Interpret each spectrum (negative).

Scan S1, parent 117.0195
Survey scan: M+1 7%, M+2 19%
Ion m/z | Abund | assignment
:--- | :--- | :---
73.0292 | 100 | C3H5O2- (CO2 lost)
117.0190 | 9 | precursor
99.0085 | 6 | C4H3O3- (H2O lost)
99.9255 | 6 | 
59.0136 | 5 | C2H3O2- (C2H2O2 lost)
Interpretation: The ion is C4H5O4-. Confidence 1.00. It comes off at 10.7 min. CE 35.

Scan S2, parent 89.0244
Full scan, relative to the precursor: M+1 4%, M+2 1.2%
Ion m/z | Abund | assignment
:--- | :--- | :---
43.0186 | 100 | C2H3O- (CH2O2 lost)
89.0242 | 56 | precursor
41.0029 | 22 | C2HO- (CH4O2 lost)
59.0136 | 6 | C2H3O2- (CH2O lost)
Interpretation: The ion is C3H5O3-. Confidence 1.00. It comes off at 10.7 min. CE 35.

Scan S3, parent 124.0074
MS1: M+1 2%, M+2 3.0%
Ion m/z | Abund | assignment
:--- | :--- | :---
79.9571 | 100 | 
41.9982 | 34 | CNO- (CH6O2S lost)
124.0071 | 22 | precursor
Interpretation: Taurine, NCCS(=O)(=O)O; C2H7NO3S, [M-H]-. No standard was run. Class: Organic sulfonic acids and derivatives. Confidence 0.91. It comes off at 10.6 min. CE 35.
Chance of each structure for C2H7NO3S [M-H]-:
91% Taurine, NCCS(=O)(=O)O
9% other

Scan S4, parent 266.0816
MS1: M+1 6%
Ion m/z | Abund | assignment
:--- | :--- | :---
79.9571 | 100 | 
106.9806 | 80 | C2H3O3S- (C6H13N3O2 lost)
150.0227 | 74 | C4H8NO3S- (C4H8N2O2 lost)
80.9650 | 71 | HO3S- (C8H15N3O2 lost)
151.0180 | 64 | C3H7N2O3S- (C5H9NO2 lost)
266.0810 | 56 | precursor
177.0335 | 53 | C5H9N2O3S- (C3H7NO2 lost)
88.0402 | 9 | C3H6NO2- (C5H10N2O3S lost)
93.9727 | 8 | 
250.7825 | 7 | 
125.9637 | 7 | 
124.0071 | 6 | C2H6NO3S- (C6H10N2O2 lost)
57.9606 | 6 | 
102.0193 | 6 | C3H4NO3- (C5H12N2O2S lost)
71.9125 | 5 | 
Interpretation: C8H16N3O5S-; most likely C8H17N3O5S as [M-H]-. No structure assigned. Confidence 0.91. It comes off at 10.6 min. CE 35.

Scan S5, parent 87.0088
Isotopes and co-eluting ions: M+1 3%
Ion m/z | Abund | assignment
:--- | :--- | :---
41.0030 | 100 | C2HO- (CH2O2 lost)
87.0085 | 52 | precursor
41.9982 | 11 | 
59.0137 | 9 | C2H3O2- (CO lost)
44.0139 | 7 | 
44.9979 | 6 | CHO2- (C2H2O lost)
67.0264 | 4 | 
78.9880 | 3 | 
Interpretation: The ion is C3H3O3-. Confidence 1.00. It comes off at 10.6 min. CE 35.

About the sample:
Organism: Homo sapiens
Instrument: Thermo Orbitrap Fusion Lumos Tribrid
Study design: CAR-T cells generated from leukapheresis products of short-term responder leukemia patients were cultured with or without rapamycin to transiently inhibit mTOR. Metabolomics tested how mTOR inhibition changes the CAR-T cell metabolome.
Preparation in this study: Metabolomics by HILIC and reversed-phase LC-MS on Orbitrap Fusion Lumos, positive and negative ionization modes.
Sample: treatment: untreated control; material: CAR-T cells; method: HILIC negative mode; health: leukemia, short-term responder to CD19 CAR T therapy
Study: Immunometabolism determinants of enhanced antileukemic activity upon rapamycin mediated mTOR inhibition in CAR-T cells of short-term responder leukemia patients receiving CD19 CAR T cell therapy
